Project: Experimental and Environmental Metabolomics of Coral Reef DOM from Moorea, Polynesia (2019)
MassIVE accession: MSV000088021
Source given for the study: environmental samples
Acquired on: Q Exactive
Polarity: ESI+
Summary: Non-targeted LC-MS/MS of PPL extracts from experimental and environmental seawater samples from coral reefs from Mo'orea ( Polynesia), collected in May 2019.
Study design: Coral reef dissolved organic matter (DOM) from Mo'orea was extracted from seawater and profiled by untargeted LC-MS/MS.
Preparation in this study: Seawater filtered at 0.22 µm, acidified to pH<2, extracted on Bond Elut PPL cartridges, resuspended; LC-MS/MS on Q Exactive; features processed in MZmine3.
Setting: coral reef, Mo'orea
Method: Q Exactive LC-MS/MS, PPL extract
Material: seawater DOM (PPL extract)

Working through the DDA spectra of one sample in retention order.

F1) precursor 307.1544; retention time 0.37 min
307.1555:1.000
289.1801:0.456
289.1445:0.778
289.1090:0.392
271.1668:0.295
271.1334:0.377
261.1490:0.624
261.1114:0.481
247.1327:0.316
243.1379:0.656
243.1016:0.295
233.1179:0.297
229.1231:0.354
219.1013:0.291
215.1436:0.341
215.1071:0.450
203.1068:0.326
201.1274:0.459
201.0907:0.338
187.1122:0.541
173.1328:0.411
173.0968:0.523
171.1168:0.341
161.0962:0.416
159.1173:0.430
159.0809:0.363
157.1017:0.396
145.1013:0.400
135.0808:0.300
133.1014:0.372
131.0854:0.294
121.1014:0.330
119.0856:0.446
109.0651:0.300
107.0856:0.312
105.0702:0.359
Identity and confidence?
Main product ions: 289.1445 C17H21O4+, 261.1490 C16H21O3+, 243.1379 C16H19O2+, 187.1122 C13H15O+. C17H23O5+; most likely C17H22O5 as [M+H]+. No structure assigned.

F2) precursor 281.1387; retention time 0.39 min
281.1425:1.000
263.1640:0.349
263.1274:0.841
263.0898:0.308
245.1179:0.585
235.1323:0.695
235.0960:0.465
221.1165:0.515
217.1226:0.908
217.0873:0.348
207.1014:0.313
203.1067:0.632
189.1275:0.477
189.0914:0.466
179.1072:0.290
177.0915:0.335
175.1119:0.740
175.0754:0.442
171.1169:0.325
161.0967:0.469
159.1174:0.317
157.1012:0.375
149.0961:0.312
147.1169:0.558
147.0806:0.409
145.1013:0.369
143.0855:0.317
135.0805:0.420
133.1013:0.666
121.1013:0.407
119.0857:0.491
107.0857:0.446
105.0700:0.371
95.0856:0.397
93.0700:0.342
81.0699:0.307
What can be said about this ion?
No annotation.

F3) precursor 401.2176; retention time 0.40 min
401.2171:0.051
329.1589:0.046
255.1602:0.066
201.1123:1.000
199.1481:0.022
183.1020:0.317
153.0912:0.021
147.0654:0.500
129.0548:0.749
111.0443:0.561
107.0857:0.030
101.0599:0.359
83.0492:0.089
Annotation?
Peaks explained: 201.1123 C10H17O4+, 183.1020 C10H15O3+, 147.0654 C6H11O4+, 129.0548 C6H9O3+, 111.0443 C6H7O2+, 101.0599 C5H9O2+. Ion formula C20H33O8+; adduct and structure open.

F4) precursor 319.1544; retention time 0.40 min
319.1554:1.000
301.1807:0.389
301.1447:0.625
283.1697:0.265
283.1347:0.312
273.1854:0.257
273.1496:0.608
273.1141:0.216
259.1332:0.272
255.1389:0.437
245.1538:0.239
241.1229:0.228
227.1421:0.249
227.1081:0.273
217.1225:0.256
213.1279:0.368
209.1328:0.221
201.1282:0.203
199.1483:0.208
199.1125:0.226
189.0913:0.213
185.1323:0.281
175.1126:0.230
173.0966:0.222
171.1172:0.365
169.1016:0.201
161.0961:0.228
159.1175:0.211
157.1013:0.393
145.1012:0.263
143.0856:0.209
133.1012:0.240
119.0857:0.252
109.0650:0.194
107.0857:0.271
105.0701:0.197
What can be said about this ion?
Fragment formulas: 301.1447 C18H21O4+, 273.1496 C17H21O3+, 255.1389 C17H19O2+, 213.1279 C15H17O+, 171.1172 C13H15+, 157.1013 C12H13+. C18H23O5+; most likely C18H22O5 as [M+H]+. No structure assigned.

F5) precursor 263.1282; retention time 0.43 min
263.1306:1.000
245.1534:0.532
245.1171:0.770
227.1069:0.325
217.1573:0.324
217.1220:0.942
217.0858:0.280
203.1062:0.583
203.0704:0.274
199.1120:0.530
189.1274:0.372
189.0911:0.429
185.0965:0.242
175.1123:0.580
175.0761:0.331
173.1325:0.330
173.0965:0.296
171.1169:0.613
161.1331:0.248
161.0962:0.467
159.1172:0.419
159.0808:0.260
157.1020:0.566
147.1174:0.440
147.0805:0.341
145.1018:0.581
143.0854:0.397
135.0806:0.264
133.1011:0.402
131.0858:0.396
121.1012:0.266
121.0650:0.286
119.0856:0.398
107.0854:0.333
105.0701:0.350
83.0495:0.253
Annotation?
Unknown.

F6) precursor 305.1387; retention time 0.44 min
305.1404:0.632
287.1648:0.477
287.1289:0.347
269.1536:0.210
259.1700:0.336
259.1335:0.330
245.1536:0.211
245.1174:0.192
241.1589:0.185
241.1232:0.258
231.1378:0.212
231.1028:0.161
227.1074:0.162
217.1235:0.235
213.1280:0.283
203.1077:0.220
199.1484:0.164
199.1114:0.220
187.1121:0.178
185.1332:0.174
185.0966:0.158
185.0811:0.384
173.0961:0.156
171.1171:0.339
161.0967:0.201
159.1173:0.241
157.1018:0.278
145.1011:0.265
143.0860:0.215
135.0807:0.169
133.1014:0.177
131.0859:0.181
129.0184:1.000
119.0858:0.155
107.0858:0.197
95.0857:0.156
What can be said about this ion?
Ion formula C17H21O5+; adduct and structure open.

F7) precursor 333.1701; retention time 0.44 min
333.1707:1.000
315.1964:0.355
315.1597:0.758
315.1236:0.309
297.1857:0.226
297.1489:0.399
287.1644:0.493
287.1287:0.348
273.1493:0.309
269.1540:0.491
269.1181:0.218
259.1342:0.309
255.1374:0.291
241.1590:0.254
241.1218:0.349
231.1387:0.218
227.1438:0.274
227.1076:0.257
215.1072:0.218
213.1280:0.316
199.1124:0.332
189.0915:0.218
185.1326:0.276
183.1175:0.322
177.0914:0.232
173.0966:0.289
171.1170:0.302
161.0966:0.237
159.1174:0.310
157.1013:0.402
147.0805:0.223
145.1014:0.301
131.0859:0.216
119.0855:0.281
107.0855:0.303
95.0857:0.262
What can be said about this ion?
Ion formula C19H25O5+; adduct and structure open.

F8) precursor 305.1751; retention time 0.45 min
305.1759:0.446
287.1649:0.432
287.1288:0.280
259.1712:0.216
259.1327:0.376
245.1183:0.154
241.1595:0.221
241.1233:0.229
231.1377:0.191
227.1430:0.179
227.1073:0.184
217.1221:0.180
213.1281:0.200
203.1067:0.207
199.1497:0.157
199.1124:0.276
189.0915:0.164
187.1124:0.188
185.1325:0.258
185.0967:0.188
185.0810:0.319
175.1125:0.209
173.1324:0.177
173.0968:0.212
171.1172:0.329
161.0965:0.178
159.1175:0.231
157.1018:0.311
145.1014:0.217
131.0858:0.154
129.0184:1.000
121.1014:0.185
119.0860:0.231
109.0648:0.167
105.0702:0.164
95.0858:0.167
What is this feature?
Ion formula C18H25O4+; adduct and structure open.

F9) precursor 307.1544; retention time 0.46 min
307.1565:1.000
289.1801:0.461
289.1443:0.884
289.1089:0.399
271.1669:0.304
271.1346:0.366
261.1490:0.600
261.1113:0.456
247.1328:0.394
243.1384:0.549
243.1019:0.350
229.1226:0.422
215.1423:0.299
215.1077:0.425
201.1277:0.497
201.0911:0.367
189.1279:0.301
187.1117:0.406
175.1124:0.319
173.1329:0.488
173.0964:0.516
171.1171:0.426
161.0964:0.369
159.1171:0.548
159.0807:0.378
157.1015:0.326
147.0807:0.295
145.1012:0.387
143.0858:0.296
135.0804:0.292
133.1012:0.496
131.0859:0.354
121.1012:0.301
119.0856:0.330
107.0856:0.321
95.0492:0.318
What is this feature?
No confident match or formula.

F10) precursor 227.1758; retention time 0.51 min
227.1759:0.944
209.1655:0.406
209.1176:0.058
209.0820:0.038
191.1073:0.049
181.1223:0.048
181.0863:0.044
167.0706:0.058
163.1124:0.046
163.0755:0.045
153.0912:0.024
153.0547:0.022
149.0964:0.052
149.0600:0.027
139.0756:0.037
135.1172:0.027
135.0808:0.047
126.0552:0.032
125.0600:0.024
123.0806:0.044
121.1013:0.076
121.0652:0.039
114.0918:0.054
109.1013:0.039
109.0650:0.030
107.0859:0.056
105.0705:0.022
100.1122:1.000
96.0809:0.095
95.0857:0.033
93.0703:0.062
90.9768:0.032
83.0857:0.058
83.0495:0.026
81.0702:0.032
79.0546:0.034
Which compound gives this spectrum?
Tentative composition C12H23N2O2+.

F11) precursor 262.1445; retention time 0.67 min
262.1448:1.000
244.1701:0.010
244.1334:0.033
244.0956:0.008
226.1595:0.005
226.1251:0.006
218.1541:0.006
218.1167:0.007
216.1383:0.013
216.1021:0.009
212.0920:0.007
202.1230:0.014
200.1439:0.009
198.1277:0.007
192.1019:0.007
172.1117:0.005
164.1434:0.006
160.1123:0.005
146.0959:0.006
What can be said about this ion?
Assigned ions: 244.1334 C15H18NO2+, 216.1383 C14H18NO+, 216.1021 C13H14NO2+, 202.1230 C13H16NO+, 200.1439 C14H18N+, 198.1277 C14H16N+. Ion formula C15H20NO3+; adduct and structure open.

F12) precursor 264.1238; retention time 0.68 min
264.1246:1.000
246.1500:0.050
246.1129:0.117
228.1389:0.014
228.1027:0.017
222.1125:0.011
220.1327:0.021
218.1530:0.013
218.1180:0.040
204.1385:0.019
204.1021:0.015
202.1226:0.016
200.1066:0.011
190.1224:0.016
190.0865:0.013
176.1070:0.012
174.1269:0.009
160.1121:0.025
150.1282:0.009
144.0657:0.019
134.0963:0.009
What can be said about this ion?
Ion formula C14H18NO4+; adduct and structure open.

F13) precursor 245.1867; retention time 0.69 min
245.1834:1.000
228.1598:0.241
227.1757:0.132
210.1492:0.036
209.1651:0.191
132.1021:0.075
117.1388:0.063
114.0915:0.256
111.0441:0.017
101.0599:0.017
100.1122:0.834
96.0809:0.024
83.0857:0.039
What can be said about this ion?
Unassigned.

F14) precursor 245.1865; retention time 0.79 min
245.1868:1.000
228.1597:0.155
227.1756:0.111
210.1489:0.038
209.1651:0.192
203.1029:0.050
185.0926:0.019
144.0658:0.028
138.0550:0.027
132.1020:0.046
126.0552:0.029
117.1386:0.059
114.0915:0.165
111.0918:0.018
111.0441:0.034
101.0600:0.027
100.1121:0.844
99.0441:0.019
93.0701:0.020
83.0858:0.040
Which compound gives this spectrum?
C12H25N2O3+; most likely C12H24N2O3 as [M+H]+. No structure assigned.
Structure candidates for C12H24N2O3 [M+H]+, most likely first: 6-(6-aminohexylamino)-6-oxohexanoic acid, NCCCCCCNC(=O)CCCCC(=O)O (in silico): 0.09 | N-(6-aminohexanoyl)-6-aminohexanoic acid, NCCCCCC(=O)NCCCCCC(=O)O: 0.04 | other: 0.87

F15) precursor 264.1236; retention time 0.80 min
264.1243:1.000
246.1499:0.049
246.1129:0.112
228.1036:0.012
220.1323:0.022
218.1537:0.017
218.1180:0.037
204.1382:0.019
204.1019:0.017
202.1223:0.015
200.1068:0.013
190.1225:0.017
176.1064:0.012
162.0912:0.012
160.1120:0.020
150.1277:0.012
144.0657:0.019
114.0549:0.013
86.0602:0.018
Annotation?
Ion formula C14H18NO4+; adduct and structure open.

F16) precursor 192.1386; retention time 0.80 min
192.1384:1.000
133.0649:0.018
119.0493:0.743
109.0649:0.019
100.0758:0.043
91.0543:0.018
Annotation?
The precursor loses C4H11N (diethylamine) to 119.0493. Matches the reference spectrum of DEET. Formula C12H17NO, ion [M+H]+, structure CCN(CC)C(=O)c1cccc(C)c1.

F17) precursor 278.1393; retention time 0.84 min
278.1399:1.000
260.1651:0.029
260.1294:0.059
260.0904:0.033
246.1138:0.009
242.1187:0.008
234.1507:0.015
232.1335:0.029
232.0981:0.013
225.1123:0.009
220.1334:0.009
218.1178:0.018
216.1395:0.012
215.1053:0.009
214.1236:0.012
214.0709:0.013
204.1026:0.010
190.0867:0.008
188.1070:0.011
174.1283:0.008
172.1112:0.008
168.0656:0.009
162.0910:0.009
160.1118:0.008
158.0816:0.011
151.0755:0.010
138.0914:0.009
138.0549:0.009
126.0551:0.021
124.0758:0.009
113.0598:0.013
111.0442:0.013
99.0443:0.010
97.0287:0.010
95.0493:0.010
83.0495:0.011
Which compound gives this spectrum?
Ion formula C15H20NO4+; adduct and structure open.

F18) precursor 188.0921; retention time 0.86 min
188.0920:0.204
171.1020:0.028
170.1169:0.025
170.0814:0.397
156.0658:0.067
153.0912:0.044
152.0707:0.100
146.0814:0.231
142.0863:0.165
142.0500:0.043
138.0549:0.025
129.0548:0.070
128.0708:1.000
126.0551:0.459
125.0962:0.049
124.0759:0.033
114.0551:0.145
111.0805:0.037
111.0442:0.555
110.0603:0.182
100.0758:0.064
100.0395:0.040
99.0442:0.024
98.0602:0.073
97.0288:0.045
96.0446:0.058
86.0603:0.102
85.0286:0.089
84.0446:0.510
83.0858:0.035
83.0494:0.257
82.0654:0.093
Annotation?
Main product ions: 128.0708 C6H10NO2+, 111.0442 C6H7O2+. Ion formula C8H14NO4+; adduct and structure open.
